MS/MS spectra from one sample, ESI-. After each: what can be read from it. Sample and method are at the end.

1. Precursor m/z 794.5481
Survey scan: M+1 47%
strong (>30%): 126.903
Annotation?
Not annotated. Elutes at 14.3 min. CE 25.

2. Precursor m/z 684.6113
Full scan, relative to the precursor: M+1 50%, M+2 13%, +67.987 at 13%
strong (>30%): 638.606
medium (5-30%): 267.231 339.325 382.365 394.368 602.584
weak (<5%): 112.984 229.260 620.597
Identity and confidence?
Ion formula C41H82NO6-; adduct and structure open. Class: Sphingolipids. Confidence 1.00. Elutes at 13.3 min. CE 25.
Fragment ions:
- m/z 267.231 C17H31O2-
- m/z 339.325 C22H43O2-
- m/z 382.365 C24H48NO2-
- m/z 602.584 C40H76NO2- (loss of CH6O4)
- m/z 638.606 C40H80NO4- (loss of CH2O2)

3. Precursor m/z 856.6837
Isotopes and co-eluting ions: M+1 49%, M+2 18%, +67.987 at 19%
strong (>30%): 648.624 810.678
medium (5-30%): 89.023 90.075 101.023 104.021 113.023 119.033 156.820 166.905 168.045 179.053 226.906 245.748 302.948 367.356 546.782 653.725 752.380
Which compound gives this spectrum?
Ion formula C49H94NO10-; adduct and structure open. Confidence 0.99. Elutes at 13.8 min. CE 25.
Fragment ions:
- m/z 89.023 C3H5O3-
- m/z 113.023 C5H5O3-
- m/z 168.045 C11H6NO-
- m/z 367.356 C24H47O2-
- m/z 648.624 C42H82NO3-
- m/z 810.678 C48H92NO8- (loss of CH2O2)

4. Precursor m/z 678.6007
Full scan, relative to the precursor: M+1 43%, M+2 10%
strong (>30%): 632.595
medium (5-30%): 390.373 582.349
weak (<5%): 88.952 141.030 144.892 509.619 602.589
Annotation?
Ion formula C42H80NO5-; adduct and structure open. Confidence 0.96. Elutes at 13.2 min. CE 25.
Fragment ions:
- m/z 632.595 C41H78NO3- (loss of CH2O2)

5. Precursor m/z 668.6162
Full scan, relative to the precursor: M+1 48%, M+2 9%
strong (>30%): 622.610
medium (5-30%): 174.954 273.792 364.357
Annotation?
Ion formula C41H82NO5-; adduct and structure open. Class: Sphingolipids. Confidence 0.99. Elutes at 14.2 min. CE 25.
Fragment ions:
- m/z 364.357 C24H46NO-
- m/z 622.610 C40H80NO3- (loss of CH2O2)

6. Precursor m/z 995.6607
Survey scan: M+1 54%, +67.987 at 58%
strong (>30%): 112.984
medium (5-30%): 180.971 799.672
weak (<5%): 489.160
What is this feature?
Unassigned. Elutes at 13.6 min. CE 25.

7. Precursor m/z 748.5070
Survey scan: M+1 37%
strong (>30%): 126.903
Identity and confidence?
Unknown. Elutes at 13.7 min. CE 25.

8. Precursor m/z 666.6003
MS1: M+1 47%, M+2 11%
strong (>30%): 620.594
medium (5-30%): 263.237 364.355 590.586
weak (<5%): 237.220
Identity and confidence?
Ion formula C41H80NO5-; adduct and structure open. Class: Sphingolipids. Confidence 1.00. Elutes at 13.9 min. CE 25.
Fragment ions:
- m/z 263.237 C18H31O-
- m/z 364.355 C24H46NO-
- m/z 620.594 C40H78NO3- (loss of CH2O2)

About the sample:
Organism: Mus musculus
Instrument: Thermo Q Exactive Plus Orbitrap
Preparation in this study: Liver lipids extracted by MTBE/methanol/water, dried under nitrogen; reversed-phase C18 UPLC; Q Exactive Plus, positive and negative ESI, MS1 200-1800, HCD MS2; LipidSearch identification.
Material: liver
Treatment: high-fat diet
Time: 16 weeks
Method: negative mode, reversed phase C18
Genotype: wild type
Title: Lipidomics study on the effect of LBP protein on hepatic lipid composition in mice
